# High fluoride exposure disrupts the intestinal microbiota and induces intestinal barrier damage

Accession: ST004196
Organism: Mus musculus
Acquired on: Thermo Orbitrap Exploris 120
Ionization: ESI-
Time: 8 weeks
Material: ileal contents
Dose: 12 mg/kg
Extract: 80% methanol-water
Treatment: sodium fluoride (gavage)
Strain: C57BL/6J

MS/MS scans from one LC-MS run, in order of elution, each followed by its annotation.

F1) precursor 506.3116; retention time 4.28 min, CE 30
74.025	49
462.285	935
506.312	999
C28H44NO7-; most likely C28H45NO7 as [M-H]-. No structure assigned. Class: Steroids and steroid derivatives. Confidence 0.99.
Peaks:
- 74.025 C2H4NO2-
- 462.285 C26H40NO6- loss of C2H4O
- 506.312 C28H44NO7- (precursor)

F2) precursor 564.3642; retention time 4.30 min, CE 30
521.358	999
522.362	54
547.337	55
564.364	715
C30H50N3O7-; most likely C30H51N3O7 as [M-H]-. No structure assigned. Class: Steroids and steroid derivatives. Confidence 0.99.
Peaks:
- 521.358 C29H49N2O6- loss of HNCO
- 547.337 C30H47N2O7- loss of NH3
- 564.364 C30H50N3O7- (precursor)

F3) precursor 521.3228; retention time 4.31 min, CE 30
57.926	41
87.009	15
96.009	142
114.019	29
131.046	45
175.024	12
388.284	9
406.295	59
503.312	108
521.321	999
The ion is C28H45N2O7-. Class: Steroids and steroid derivatives. Confidence 0.97.
Peaks:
- 87.009 C3H3O3-
- 96.009 C4H2NO2-
- 114.019 C4H4NO3-
- 131.046 C4H7N2O3-
- 175.024 C6H7O6-
- 388.284 C24H38NO3- loss of C4H7NO4
- 406.295 C24H40NO4- loss of C4H5NO3
- 503.312 C28H43N2O6- loss of H2O
- 521.321 C28H45N2O7- (precursor)

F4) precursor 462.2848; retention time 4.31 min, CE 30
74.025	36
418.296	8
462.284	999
C26H40NO6-; most likely C26H41NO6 as [M-H]-. No structure assigned. Class: Steroids and steroid derivatives. Confidence 0.98.
Peaks:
- 74.025 C2H4NO2-
- 418.296 C25H40NO4- loss of CO2
- 462.284 C26H40NO6- (precursor)

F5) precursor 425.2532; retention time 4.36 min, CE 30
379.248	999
Best ion formula, uncertain: C23H37O7-. Confidence 0.73.
Peaks:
- 379.248 C22H35O5- loss of CH2O2

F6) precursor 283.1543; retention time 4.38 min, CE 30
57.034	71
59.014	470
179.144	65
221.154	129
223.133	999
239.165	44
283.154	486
The ion is C15H23O5-. Confidence 1.00.
Peaks:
- 57.034 C3H5O-
- 59.014 C2H3O2-
- 179.144 C12H19O- loss of C3H4O4
- 221.154 C14H21O2- loss of CH2O3
- 223.133 C13H19O3- loss of C2H4O2
- 239.165 C14H23O3- loss of CO2
- 283.154 C15H23O5- (precursor)

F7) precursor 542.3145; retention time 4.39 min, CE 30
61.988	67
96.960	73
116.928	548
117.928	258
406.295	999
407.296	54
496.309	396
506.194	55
The ion is C28H48NO7S-. Class: Steroids and steroid derivatives. Confidence 0.95.
Peaks:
- 96.960 HO4S-
- 406.295 C24H40NO4- loss of C4H8O3S
- 496.309 C27H46NO5S- loss of CH2O2

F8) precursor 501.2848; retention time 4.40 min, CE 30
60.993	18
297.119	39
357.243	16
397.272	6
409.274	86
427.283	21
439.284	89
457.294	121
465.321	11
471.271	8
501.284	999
C29H41O7-; most likely C29H42O7 as [M-H]-. No structure assigned. Confidence 0.94.
Peaks:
- 60.993 CHO3-
- 357.243 C23H33O3- loss of C6H8O4
- 409.274 C27H37O3- loss of C2H4O4
- 439.284 C28H39O4- loss of CH2O3
- 457.294 C28H41O5- loss of CO2
- 501.284 C29H41O7- (precursor)

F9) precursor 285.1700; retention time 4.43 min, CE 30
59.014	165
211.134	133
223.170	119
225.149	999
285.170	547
The ion is C15H25O5-. Confidence 0.99.
Peaks:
- 59.014 C2H3O2-
- 211.134 C12H19O3- loss of C3H6O2
- 223.170 C14H23O2- loss of CH2O3
- 225.149 C13H21O3- loss of C2H4O2
- 285.170 C15H25O5- (precursor)

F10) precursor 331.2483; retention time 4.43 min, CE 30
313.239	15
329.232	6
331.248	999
C18H35O5-; most likely C18H36O5 as [M-H]-. No structure assigned. Class: Fatty Acyls. Confidence 1.00.
Possible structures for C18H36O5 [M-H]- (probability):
- 14% Isophloionolic acid, O=C(O)CCCCCCCC(O)C(O)CCCCCCCCO
- 3% O=C(O)CCCCCCCCC(O)C(O)CCCCCCCO (in silico)
- 83% other
Peaks:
- 313.239 C18H33O4- loss of H2O
- 331.248 C18H35O5- (precursor)

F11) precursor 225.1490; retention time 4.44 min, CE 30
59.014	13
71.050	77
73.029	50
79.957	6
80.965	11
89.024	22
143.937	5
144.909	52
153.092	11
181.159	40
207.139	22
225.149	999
C13H21O3-; most likely C13H22O3 as [M-H]-. No structure assigned. Confidence 0.99.
Possible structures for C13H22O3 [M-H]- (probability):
- 18% 2,6,8-trimethyl-9-oxodec-4-enoic acid, CC(=O)C(C)CC(C)C=CCC(C)C(=O)O
- 4% 2-[4-(2-hydroxybutyl)cyclohex-2-en-1-yl]propanoic acid, CCC(O)CC1C=CC(C(C)C(=O)O)CC1
- 78% other
Peaks:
- 59.014 C2H3O2- loss of C11H18O
- 71.050 C4H7O- loss of C9H14O2
- 73.029 C3H5O2- loss of C10H16O
- 89.024 C3H5O3- loss of C10H16
- 153.092 C9H13O2- loss of C4H8O
- 181.159 C12H21O- loss of CO2
- 207.139 C13H19O2- loss of H2O
- 225.149 C13H21O3- (precursor)

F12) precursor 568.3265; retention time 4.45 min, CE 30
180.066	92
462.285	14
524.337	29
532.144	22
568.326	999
C33H46NO7-; most likely C33H47NO7 as [M-H]-. No structure assigned. Class: Steroids and steroid derivatives. Confidence 0.99.
Possible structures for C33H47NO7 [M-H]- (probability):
- 10% CC(CCC(=O)NC(Cc1ccc(O)cc1)C(=O)O)C1CCC2C3C(O)CC4CC(O)CCC4(C)C3CC(=O)C12C (in silico)
- 5% CC(CCC(=O)NC(Cc1ccc(O)cc1)C(=O)O)C1CCC2C3C(=O)C(O)C4CC(O)CCC4(C)C3CCC12C (in silico)
- 85% other
Peaks:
- 180.066 C9H10NO3-
- 462.285 C26H40NO6- loss of C7H6O
- 524.337 C32H46NO5- loss of CO2
- 568.326 C33H46NO7- (precursor)

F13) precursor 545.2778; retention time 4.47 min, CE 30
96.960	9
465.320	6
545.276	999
The ion is C27H45O9S-. Class: Steroids and steroid derivatives. Confidence 0.98.
Peaks:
- 96.960 HO4S-
- 465.320 C27H45O6- loss of SO3
- 545.276 C27H45O9S- (precursor)

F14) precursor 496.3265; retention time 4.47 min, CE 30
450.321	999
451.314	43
The ion is C27H46NO7-. Confidence 0.96.
Peaks:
- 450.321 C26H44NO5- loss of CH2O2

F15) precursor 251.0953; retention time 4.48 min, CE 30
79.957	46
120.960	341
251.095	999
C10H19O5S-; most likely C10H20O5S as [M-H]-. No structure assigned. Class: Organic sulfonic acids and derivatives. Confidence 1.00.
Possible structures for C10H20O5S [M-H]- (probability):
- 47% 2-octoxy-2-oxoethanesulfonic acid, CCCCCCCCOC(=O)CS(=O)(=O)O
- 6% 2-(6-methylheptoxy)-2-oxoethanesulfonic acid, CC(C)CCCCCOC(=O)CS(=O)(=O)O
- 5% CCCCC(CC)COC(=O)CS(=O)(=O)O (in silico)
- 42% other
Peaks:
- 120.960 C2HO4S- loss of C8H18O
- 251.095 C10H19O5S- (precursor)

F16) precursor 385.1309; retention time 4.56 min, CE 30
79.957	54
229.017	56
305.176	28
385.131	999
C18H25O7S-; most likely C18H26O7S as [M-H]-. No structure assigned. Class: Benzopyrans. Confidence 0.98.
Possible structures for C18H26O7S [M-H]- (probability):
- 20% Cc1c(OS(=O)(=O)O)cc2c(c1C)OC(C)(CCCC(C)C(=O)O)CC2 (in silico)
- 80% other
Peaks:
- 229.017 C9H9O5S- loss of C9H16O2
- 385.131 C18H25O7S- (precursor)

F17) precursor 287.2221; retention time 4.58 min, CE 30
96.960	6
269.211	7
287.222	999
The ion is C16H31O4-. Confidence 0.97.
Possible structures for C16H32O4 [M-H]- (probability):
- 8% 10,16-dihydroxyhexadecanoic acid, O=C(O)CCCCCCCCC(O)CCCCCCO
- 5% 8,16-dihydroxyhexadecanoic acid, O=C(O)CCCCCCC(O)CCCCCCCCO
- 4% 7,16-dihydroxyhexadecanoic acid, O=C(O)CCCCCC(O)CCCCCCCCCO
- 83% other
Peaks:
- 269.211 C16H29O3- loss of H2O
- 287.222 C16H31O4- (precursor)

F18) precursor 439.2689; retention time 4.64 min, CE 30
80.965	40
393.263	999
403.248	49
Best ion formula, uncertain: C24H39O7-. Class: Steroids and steroid derivatives. Confidence 0.78.
Peaks:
- 393.263 C23H37O5- loss of CH2O2
- 403.248 C24H35O5- loss of 2 H2O
